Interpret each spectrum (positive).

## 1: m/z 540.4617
55.055,"30" C4H7+
57.070,"44" C4H9+
81.070,"59" C6H9+
83.049,"38" C5H7O+
85.065,"62" C5H9O+
95.085,"48" C7H11+
99.044,"100" C5H7O2+
101.060,"59" C5H9O2+
113.060,"66" C6H9O2+
119.086,"34" C9H11+
127.075,"77" C7H11O2+
133.101,"79"
147.117,"54" C11H15+
151.112,"86" C10H15O+
157.101,"36" C12H13+
165.127,"32" C11H17O+
175.112,"67" C12H15O+
193.123,"60" C12H17O2+
211.133,"67" C12H19O3+
221.154,"39" C14H21O2+
239.165,"51" C14H23O3+
264.268,"56" C18H34N+
Interpretation: Precursor ion composition C32H62NO5+; no structure assigned. Retention time: 6.6 min.

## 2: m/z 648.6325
57.070,"4"
67.055,"3"
69.070,"2"
81.070,"5" C6H9+
82.065,"4" C5H8N+
87.044,"3"
93.070,"2"
95.086,"5" C7H11+
97.101,"2"
109.101,"3"
121.101,"2"
135.117,"2"
250.253,"2"
252.269,"9" C17H34N+
262.253,"24" C18H32N+
264.268,"100" C18H34N+
265.272,"6"
280.264,"3"
282.279,"13" C18H36NO+
295.264,"2"
296.266,"2"
630.618,"5" C42H80NO2+ (loss of H2O)
Interpretation: [M+H]+ of Cer 42:2;O2, C42H81NO3. Retention time: 6.7 min.

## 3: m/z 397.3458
57.070,"3" C4H9+
69.070,"3" C5H9+
71.086,"5" C5H11+
81.070,"20" C6H9+
83.086,"3" C6H11+
93.070,"2" C7H9+
95.086,"7" C7H11+
97.101,"4" C7H13+
107.049,"3" C7H7O+
107.086,"3" C8H11+
109.101,"5" C8H13+
121.102,"3"
135.117,"4" C10H15+
145.101,"2" C11H13+
149.132,"3" C11H17+
157.101,"5" C12H13+
161.096,"3" C11H13O+
163.148,"4" C12H19+
175.112,"3" C12H15O+
177.164,"3" C13H21+
261.259,"4" C19H33+ (loss of C9H12O)
397.347,"100" precursor
Interpretation: C28H45O+; most likely C28H44O as [M+H]+. No structure assigned. Retention time: 7.0 min.
Structure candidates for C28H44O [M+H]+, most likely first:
campesta-3,5-dien-7-one, CC(C)C(C)CCC(C)C1CCC2C3C(=O)C=C4C=CCCC4(C)C3CCC12C: 0.10
none of these: 0.90

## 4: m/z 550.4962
55.055,"3"
57.070,"2"
59.050,"9" C3H7O+
81.070,"2"
83.086,"2"
87.044,"29"
99.044,"13"
101.060,"2"
105.070,"3" C8H9+
119.086,"3"
133.101,"12"
147.117,"3" C11H15+
165.091,"2"
175.112,"8"
193.122,"7"
262.253,"12" C18H32N+
298.346,"8" C20H44N+
321.321,"2"
531.480,"3"
532.488,"70" C31H67NO3P+ (loss of H2O)
533.493,"9"
550.497,"100" precursor
Interpretation: Formula only (level 4): ion C31H69NO4P+; adduct uncertain. Retention time: 7.7 min.

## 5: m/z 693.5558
57.070,"5" C4H9+
60.045,"5" C2H6NO+
67.055,"6" C5H7+
69.070,"6" C5H9+
81.070,"12" C6H9+
83.086,"7" C6H11+
84.045,"5" C4H6NO+
95.086,"12" C7H11+
97.101,"6" C7H13+
109.101,"7" C8H13+
184.073,"7" C5H15NO4P+
216.922,"4"
226.952,"5"
266.284,"6" C18H36N+
284.294,"4" C18H38NO+
299.257,"4" C18H35O3+
308.294,"9" C20H38NO+
326.305,"18" C20H40NO2+
340.320,"4"
534.526,"8" C35H68NO2+ (loss of C2H10NO5P)
552.535,"100" C35H70NO3+ (loss of C2H8NO4P)
553.538,"15"
Interpretation: Composition C37H78N2O7P+; not identified further. Likely class: Organic phosphoric acids and derivatives. Retention time: 7.7 min.

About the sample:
Organism or sample type: Homo sapiens
Mass spectrometer: Q Exactive
Clinical group: healthy
Material: anal region
Method: C18 positive ESI, Q Exactive
Extract: ethanol-water (9:1)
Study: Amerindians UrbanizationGradient
Tags: feces, urine, skin, urban
